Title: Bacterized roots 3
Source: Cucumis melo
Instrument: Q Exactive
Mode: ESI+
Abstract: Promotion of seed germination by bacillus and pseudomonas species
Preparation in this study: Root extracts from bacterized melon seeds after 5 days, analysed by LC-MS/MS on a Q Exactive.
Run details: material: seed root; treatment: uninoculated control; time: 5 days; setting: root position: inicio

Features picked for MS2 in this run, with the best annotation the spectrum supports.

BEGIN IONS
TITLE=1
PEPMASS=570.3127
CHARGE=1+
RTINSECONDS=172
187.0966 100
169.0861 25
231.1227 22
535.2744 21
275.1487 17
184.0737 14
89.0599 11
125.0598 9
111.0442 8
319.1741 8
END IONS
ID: Fragments: 187.0966 C9H15O4+, 169.0861 C9H13O3+. Formula only (level 4): C25H44O13, [M+NH4]+.

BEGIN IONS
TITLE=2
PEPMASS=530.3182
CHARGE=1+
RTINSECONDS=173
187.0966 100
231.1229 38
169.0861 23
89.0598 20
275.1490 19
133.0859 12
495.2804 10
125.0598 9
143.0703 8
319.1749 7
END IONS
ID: C23H48NO12+; most likely C23H44O12 as [M+NH4]+. No structure assigned. Estimated probability 0.98.
Ranked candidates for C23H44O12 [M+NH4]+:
16% O=C(O)CCCCCC(=O)OCCOCCOCCOCCOCCOCCOCCOCCO (in silico)
84% not listed

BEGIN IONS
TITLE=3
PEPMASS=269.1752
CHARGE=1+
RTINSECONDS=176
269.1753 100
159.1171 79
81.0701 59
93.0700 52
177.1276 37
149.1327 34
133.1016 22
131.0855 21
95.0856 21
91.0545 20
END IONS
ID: Composition C15H25O4+; not identified further. Estimated probability 1.00.

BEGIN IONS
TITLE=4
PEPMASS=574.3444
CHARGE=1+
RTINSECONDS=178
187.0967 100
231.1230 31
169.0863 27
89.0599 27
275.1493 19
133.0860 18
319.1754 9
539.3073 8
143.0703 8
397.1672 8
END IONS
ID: C25H52NO13+; most likely C25H48O13 as [M+NH4]+. No structure assigned. Estimated probability 0.97.
Ranked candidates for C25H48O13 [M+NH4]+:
19% O=C(O)CCCCCC(=O)OCCOCCOCCOCCOCCOCCOCCOCCOCCO (in silico)
81% not listed

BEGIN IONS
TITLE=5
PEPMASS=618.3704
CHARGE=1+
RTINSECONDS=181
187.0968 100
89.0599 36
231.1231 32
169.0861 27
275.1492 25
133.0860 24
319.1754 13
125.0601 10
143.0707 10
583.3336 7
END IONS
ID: C27H56NO14+; most likely C27H52O14 as [M+NH4]+. No structure assigned. Estimated probability 0.96.
Ranked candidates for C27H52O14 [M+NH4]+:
16% O=C(O)CCCCCC(=O)OCCOCCOCCOCCOCCOCCOCCOCCOCCOCCO (in silico)
84% not listed

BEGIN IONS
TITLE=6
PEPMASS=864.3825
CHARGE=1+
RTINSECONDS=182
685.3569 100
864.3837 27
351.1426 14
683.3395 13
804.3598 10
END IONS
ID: Unassigned.

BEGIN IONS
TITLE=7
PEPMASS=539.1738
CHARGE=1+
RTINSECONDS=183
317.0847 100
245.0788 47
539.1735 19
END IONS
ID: C23H32NaO13+; most likely C23H32O13 as [M+Na]+. No structure assigned. Estimated probability 1.00.

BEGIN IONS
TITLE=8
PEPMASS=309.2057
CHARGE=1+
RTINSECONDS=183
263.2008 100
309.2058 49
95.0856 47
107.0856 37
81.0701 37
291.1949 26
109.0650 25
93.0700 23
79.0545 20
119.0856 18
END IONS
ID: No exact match. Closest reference: FA 18:2;O3 ([M+H-2H2O]+ 293.2111), shifted by +15.9949 (+O). Ion formula C18H29O4+. The scaffold is a hypothesis.
